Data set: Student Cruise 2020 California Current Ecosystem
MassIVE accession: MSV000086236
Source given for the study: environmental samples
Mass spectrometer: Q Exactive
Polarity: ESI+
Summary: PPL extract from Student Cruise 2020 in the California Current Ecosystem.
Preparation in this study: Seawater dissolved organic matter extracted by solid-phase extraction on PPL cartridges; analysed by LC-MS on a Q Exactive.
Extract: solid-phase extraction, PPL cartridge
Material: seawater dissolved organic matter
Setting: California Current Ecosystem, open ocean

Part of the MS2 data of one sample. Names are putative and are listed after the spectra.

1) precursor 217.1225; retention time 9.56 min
79.0549  8 "C6H7+", 91.0548  7 "C7H7+", 97.0289  10 "C5H5O2+", 105.0704  8 "C8H9+", 119.0858  8 "C9H11+ loss of C5H6O2", 123.0443  19 "C7H7O2+ loss of C7H10", 133.1013  8, 143.0856  8 "C11H11+ loss of C3H6O2", 147.0806  6 "C10H11O+ loss of C4H6O", 149.0597  10 "C9H9O2+ loss of C5H8", 157.1010  12 "C12H13+ loss of C2H4O2", 161.0963  6 "C11H13O+ loss of C3H4O", 171.1171  13 "C13H15+ loss of CH2O2", 175.0756  7 "C11H11O2+ loss of C3H6", 175.1118  9 "C12H15O+ loss of C2H2O", 189.1273  15 "C13H17O+ loss of CO", 199.1121  8 "C14H15O+ loss of H2O", 217.1225  100 "C14H17O2+ precursor"
2) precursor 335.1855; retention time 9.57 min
93.0704  52 "C7H9+", 105.0705  49 "C8H9+", 107.0859  48 "C8H11+", 119.0857  58 "C9H11+", 133.1015  48, 145.1015  53, 159.1170  52 "C12H15+", 197.1328  52 "C15H17+", 201.1276  48 "C14H17O+", 215.1428  58, 243.1380  75 "C16H19O2+ loss of C3H8O3", 257.1542  85 "C17H21O2+ loss of C2H6O3", 275.1644  58 "C17H23O3+ loss of C2H4O2", 285.1491  56 "C18H21O3+ loss of CH6O2", 303.1595  100 "C18H23O4+ loss of CH4O", 303.2870  65, 317.2118  52, 335.1848  99 "C19H27O5+ precursor"
3) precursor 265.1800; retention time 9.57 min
95.0861  34 "C7H11+", 107.0860  40 "C8H11+", 121.1015  35 "C9H13+", 129.0913  42 "C7H13O2+", 133.1014  29, 135.0806  100 "C9H11O+", 137.0962  31 "C9H13O+", 149.0963  66 "C10H13O+", 173.1327  41 "C13H17+ loss of C3H8O3", 177.0912  47 "C11H13O2+ loss of C5H12O", 187.1482  46 "C14H19+ loss of C2H6O3", 189.1275  51 "C13H17O+ loss of C3H8O2", 191.1068  62 "C12H15O2+ loss of C4H10O", 191.1431  43 "C13H19O+ loss of C3H6O2", 205.1588  32 "C14H21O+ loss of C2H4O2", 215.1432  38 "C15H19O+ loss of CH6O2", 233.1537  57 "C15H21O2+ loss of CH4O", 265.1802  72 "C16H25O3+ precursor"
4) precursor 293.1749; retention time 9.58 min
95.0861  16 "C7H11+", 107.0860  18 "C8H11+", 109.1017  17 "C8H13+", 119.0858  20 "C9H11+", 121.1015  17 "C9H13+", 133.1013  16, 145.1013  22, 147.1169  23 "C11H15+", 159.1170  24 "C12H15+", 173.0964  18 "C12H13O+", 173.1328  36 "C13H17+", 187.1484  17 "C14H19+", 201.1278  35 "C14H17O+ loss of C3H8O3", 215.1431  32 "C15H19O+ loss of C2H6O3", 233.1537  75 "C15H21O2+ loss of C2H4O2", 243.1383  20 "C16H19O2+ loss of CH6O2", 261.1487  100 "C16H21O3+ loss of CH4O", 293.1754  42 "C17H25O4+ precursor"
5) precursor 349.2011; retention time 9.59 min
81.0706  54 "C6H9+", 95.0861  56 "C7H11+", 107.0860  82 "C8H11+", 109.1017  55 "C8H13+", 119.0858  73 "C9H11+", 121.1016  61 "C9H13+", 131.0858  52 "C10H11+", 133.1014  65, 145.1013  59, 151.1119  93 "C10H15O+", 159.1169  65 "C12H15+", 257.1540  59 "C17H21O2+ loss of C3H8O3", 271.1696  72 "C18H23O2+ loss of C2H6O3", 289.1804  80 "C18H25O3+ loss of C2H4O2", 299.1647  61 "C19H23O3+ loss of CH6O2", 317.1752  100 "C19H25O4+ loss of CH4O", 331.1906  56 "C20H27O4+ loss of H2O", 349.2017  89 "C20H29O5+ precursor"

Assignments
1 (217.1225): The ion is C14H17O2+.
2 (335.1855): The ion is C19H27O5+.
3 (265.1800): The ion is C16H25O3+. Estimated probability 1.00.
4 (293.1749): The ion is C17H25O4+. Estimated probability 1.00.
5 (349.2011): The ion is C20H29O5+.
